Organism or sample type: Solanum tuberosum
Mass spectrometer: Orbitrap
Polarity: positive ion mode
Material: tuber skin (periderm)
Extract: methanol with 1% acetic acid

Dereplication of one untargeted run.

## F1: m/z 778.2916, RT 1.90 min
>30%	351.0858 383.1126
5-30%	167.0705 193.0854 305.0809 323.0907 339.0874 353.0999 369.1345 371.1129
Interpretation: Unassigned.

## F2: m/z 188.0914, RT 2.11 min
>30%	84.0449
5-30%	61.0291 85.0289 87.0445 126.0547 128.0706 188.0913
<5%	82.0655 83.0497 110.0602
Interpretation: Ion formula C8H14NO4+; adduct and structure open.
Structure candidates for C8H15NO5 [M+H-H2O]+, most likely first: 44% 2-(Acetylamino)-2,6-Dideoxy-Alpha-Galactopyranose, CC(=O)NC1C(O)OC(C)C(O)C1O; 5% N-(3,4,5-trihydroxy-6-methyloxan-2-yl)acetamide, CC(=O)NC1OC(C)C(O)C(O)C1O; 51% other
Assigned peaks: 61.0291: C2H5O2+; 84.0449: C4H6NO+; 85.0289: C4H5O2+; 87.0445: C4H7O2+; 126.0547: C6H8NO2+; 128.0706: C6H10NO2+; 188.0913: C8H14NO4+ (precursor)

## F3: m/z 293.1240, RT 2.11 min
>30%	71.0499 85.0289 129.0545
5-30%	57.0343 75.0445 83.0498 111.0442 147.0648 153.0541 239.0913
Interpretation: Ion formula C12H21O8+; adduct and structure open.
Assigned peaks: 57.0343: C3H5O+; 71.0499: C4H7O+; 75.0445: C3H7O2+; 83.0498: C5H7O+; 85.0289: C4H5O2+; 111.0442: C6H7O2+; 129.0545: C6H9O3+; 147.0648: C6H11O4+; 153.0541: C8H9O3+; 239.0913: C12H15O5+

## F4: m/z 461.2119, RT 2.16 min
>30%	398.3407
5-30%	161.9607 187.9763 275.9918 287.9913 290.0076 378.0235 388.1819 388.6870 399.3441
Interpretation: Unassigned.

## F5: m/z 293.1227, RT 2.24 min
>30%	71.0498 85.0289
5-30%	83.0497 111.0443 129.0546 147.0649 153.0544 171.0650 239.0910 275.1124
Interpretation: Ion formula C12H21O8+; adduct and structure open.
Assigned peaks: 71.0498: C4H7O+; 83.0497: C5H7O+; 85.0289: C4H5O2+; 111.0443: C6H7O2+; 129.0546: C6H9O3+; 147.0649: C6H11O4+; 153.0544: C8H9O3+; 171.0650: C8H11O4+; 239.0910: C12H15O5+; 275.1124: C12H19O7+

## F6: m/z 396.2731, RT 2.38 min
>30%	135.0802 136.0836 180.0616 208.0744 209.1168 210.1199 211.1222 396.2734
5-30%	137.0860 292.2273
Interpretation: Not annotated.

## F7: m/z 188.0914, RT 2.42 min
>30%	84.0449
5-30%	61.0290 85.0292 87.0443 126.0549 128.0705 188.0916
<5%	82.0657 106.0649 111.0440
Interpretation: Ion formula C8H14NO4+; adduct and structure open.
Structure candidates for C8H15NO5 [M+H-H2O]+, most likely first: 44% 2-(Acetylamino)-2,6-Dideoxy-Alpha-Galactopyranose, CC(=O)NC1C(O)OC(C)C(O)C1O; 5% N-(3,4,5-trihydroxy-6-methyloxan-2-yl)acetamide, CC(=O)NC1OC(C)C(O)C(O)C1O; 51% other
Assigned peaks: 61.0290: C2H5O2+; 82.0657: C5H8N+; 84.0449: C4H6NO+; 85.0292: C4H5O2+; 87.0443: C4H7O2+; 126.0549: C6H8NO2+; 128.0705: C6H10NO2+; 188.0916: C8H14NO4+ (precursor)

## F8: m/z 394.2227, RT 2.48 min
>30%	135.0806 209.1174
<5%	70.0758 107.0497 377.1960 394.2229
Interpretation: [M+NH4]+ of C21H28O6: Bisphenol A bis(2,3-dihydroxypropyl) ether, CC(C)(c1ccc(OCC(O)CO)cc1)c1ccc(OCC(O)CO)cc1. Class: Benzene and substituted derivatives.
Structure candidates for C21H28O6 [M+NH4]+, most likely first: 93% Bisphenol A bis(2,3-dihydroxypropyl) ether, CC(C)(c1ccc(OCC(O)CO)cc1)c1ccc(OCC(O)CO)cc1; 7% other
Assigned peaks: 107.0497: C7H7O+; 135.0806: C9H11O+; 209.1174: C12H17O3+ (piece *C(C)(C)c1ccc(OCC(O)CO)cc1); 394.2229: C21H32NO6+ (precursor)

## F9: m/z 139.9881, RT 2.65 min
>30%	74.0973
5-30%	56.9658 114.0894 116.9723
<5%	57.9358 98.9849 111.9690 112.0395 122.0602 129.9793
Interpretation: No annotation.

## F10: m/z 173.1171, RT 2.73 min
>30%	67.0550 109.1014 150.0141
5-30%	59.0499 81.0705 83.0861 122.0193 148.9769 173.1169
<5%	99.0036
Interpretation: Likely formula C9H16O3 ([M+H]+, ion C9H17O3+).
Structure candidates for C9H16O3 [M+H]+, most likely first: 11% FA 9:1+1O, O=CCCCCCCCC(=O)O; 89% other
Assigned peaks: 59.0499: C3H7O+; 67.0550: C5H7+; 81.0705: C6H9+; 83.0861: C6H11+; 109.1014: C8H13+; 173.1169: C9H17O3+ (precursor)

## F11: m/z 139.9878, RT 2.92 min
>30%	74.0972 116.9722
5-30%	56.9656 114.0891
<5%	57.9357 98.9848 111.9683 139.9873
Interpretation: Not annotated.

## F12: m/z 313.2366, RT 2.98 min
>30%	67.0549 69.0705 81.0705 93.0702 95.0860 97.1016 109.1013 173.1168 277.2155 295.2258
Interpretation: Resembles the [M+H]+ spectrum of FA 18:2;O (m/z 297.2424); the precursor differs by +O. 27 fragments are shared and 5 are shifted. So [M+H]+ of C18H32O4. The scaffold is a hypothesis.
Assigned peaks: 67.0549: C5H7+; 69.0705: C5H9+; 81.0705: C6H9+; 93.0702: C7H9+; 95.0860: C7H11+; 97.1016: C7H13+; 109.1013: C8H13+; 277.2155: C18H29O2+; 295.2258: C18H31O3+

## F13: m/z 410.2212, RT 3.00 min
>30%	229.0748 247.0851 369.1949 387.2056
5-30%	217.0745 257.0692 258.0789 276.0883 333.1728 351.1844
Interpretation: No confident match or formula.

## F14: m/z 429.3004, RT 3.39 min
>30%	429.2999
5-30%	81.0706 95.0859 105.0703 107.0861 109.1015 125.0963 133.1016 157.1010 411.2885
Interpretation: Ion formula C27H41O4+; adduct and structure open.
Assigned peaks: 81.0706: C6H9+; 95.0859: C7H11+; 105.0703: C8H9+; 107.0861: C8H11+; 109.1015: C8H13+; 125.0963: C8H13O+; 133.1016: C10H13+; 157.1010: C12H13+; 411.2885: C27H39O3+; 429.2999: C27H41O4+ (precursor)

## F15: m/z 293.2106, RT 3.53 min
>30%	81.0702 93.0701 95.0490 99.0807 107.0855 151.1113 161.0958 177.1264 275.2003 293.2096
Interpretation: Ion formula C18H29O3+; adduct and structure open.
Assigned peaks: 81.0702: C6H9+; 93.0701: C7H9+; 95.0490: C6H7O+; 99.0807: C6H11O+; 107.0855: C8H11+; 151.1113: C10H15O+; 161.0958: C11H13O+; 275.2003: C18H27O2+; 293.2096: C18H29O3+ (precursor)

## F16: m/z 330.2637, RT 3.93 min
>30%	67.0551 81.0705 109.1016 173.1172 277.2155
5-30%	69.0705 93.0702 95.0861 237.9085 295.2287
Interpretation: Likely formula C18H32O4 ([M+NH4]+, ion C18H36NO4+).
Assigned peaks: 67.0551: C5H7+; 69.0705: C5H9+; 81.0705: C6H9+; 93.0702: C7H9+; 95.0861: C7H11+; 109.1016: C8H13+; 173.1172: C9H17O3+; 277.2155: C18H29O2+; 295.2287: C18H31O3+

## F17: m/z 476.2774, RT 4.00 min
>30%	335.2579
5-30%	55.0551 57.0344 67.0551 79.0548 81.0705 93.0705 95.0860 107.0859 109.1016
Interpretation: lysophosphatidylethanolamine; LPE 18:3; C23H42NO7P; [M+H]+.
Assigned peaks: 55.0551: C4H7+; 57.0344: C3H5O+; 67.0551: C5H7+; 79.0548: C6H7+; 81.0705: C6H9+; 93.0705: C7H9+; 95.0860: C7H11+; 107.0859: C8H11+; 109.1016: C8H13+; 335.2579: C21H35O3+

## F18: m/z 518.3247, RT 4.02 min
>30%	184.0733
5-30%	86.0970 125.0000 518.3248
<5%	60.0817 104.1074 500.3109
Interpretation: Level 3: LPC 18:3 | C26H48NO7P | [M+H]+.
Assigned peaks: 60.0817: C3H10N+; 86.0970: C5H12N+; 125.0000: C2H6O4P+; 184.0733: C5H15NO4P+; 518.3248: C26H49NO7P+ (precursor)

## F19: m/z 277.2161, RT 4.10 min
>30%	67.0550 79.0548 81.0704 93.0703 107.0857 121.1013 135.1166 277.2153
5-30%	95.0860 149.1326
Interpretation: Ion formula C18H29O2+; adduct and structure open. Class: Fatty Acyls.
Assigned peaks: 67.0550: C5H7+; 79.0548: C6H7+; 81.0704: C6H9+; 93.0703: C7H9+; 95.0860: C7H11+; 107.0857: C8H11+; 121.1013: C9H13+; 135.1166: C10H15+; 149.1326: C11H17+; 277.2153: C18H29O2+ (precursor)

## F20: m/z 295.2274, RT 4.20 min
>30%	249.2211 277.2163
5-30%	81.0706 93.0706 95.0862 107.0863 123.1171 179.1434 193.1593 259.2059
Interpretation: Likely formula C18H30O3 ([M+H]+, ion C18H31O3+).
Assigned peaks: 81.0706: C6H9+; 93.0706: C7H9+; 95.0862: C7H11+; 107.0863: C8H11+; 123.1171: C9H15+; 179.1434: C12H19O+; 193.1593: C13H21O+; 249.2211: C17H29O+; 259.2059: C18H27O+; 277.2163: C18H29O2+

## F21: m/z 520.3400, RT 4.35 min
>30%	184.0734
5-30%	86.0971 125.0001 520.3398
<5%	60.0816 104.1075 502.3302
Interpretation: [M+H]+ of LPC 18:2, C26H50NO7P; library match, given at the level the spectrum supports. Double-bond position and branching are not determined. Class: lysophosphatidylcholine.
Assigned peaks: 86.0971: C5H12N+; 104.1075: C5H14NO+; 125.0001: C2H6O4P+; 184.0734: C5H15NO4P+; 502.3302: C26H49NO6P+; 520.3398: C26H51NO7P+ (precursor)

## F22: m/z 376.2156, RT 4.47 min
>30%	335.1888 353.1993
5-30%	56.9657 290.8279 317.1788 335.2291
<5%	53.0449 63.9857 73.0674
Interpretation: Not annotated.

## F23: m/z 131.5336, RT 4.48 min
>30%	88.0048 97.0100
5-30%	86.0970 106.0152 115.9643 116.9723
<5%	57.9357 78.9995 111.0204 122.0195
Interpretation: Unknown.

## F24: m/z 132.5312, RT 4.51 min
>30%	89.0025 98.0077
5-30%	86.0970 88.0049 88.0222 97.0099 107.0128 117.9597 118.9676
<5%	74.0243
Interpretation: No annotation.

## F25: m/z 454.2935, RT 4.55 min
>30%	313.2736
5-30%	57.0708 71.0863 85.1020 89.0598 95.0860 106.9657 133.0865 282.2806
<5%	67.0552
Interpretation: Level 3: LPE 16:0 | C21H44NO7P | [M+H]+.
Assigned peaks: 57.0708: C4H9+; 67.0552: C5H7+; 71.0863: C5H11+; 85.1020: C6H13+; 89.0598: C4H9O2+; 95.0860: C7H11+; 133.0865: C6H13O3+; 282.2806: C18H36NO+; 313.2736: C19H37O3+

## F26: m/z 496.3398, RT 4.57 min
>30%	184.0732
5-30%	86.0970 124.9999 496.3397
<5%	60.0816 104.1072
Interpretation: LPC 16:0, C24H50NO7P, [M+H]+; lysophosphatidylcholine by its class-specific fragments.
Assigned peaks: 60.0816: C3H10N+; 86.0970: C5H12N+; 124.9999: C2H6O4P+; 184.0732: C5H15NO4P+; 496.3397: C24H51NO7P+ (precursor)

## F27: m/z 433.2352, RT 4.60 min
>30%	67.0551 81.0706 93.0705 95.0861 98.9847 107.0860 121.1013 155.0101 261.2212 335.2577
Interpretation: Likely formula C21H37O7P ([M+H]+, ion C21H38O7P+). Class: Glycerophospholipids.
Assigned peaks: 67.0551: C5H7+; 81.0706: C6H9+; 93.0705: C7H9+; 95.0861: C7H11+; 98.9847: H4O4P+; 107.0860: C8H11+; 121.1013: C9H13+; 155.0101: C3H8O5P+; 261.2212: C18H29O+; 335.2577: C21H35O3+

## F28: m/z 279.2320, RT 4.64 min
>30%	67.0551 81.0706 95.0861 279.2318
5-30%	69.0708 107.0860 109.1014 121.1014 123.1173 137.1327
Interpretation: Ion formula C18H31O2+; adduct and structure open. Class: Fatty Acyls.
Assigned peaks: 67.0551: C5H7+; 69.0708: C5H9+; 81.0706: C6H9+; 95.0861: C7H11+; 107.0860: C8H11+; 109.1014: C8H13+; 121.1014: C9H13+; 123.1173: C9H15+; 137.1327: C10H17+; 279.2318: C18H31O2+ (precursor)

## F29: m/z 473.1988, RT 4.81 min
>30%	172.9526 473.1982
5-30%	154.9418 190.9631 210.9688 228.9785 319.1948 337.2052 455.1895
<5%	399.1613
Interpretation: No annotation.

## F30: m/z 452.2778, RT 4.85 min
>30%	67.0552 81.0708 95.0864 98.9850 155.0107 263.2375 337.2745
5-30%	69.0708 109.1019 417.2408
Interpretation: Ion formula C21H43NO7P+; adduct and structure open. Class: Glycerophospholipids.
Assigned peaks: 67.0552: C5H7+; 69.0708: C5H9+; 81.0708: C6H9+; 95.0864: C7H11+; 98.9850: H4O4P+; 109.1019: C8H13+; 155.0107: C3H8O5P+; 263.2375: C18H31O+; 417.2408: C21H38O6P+
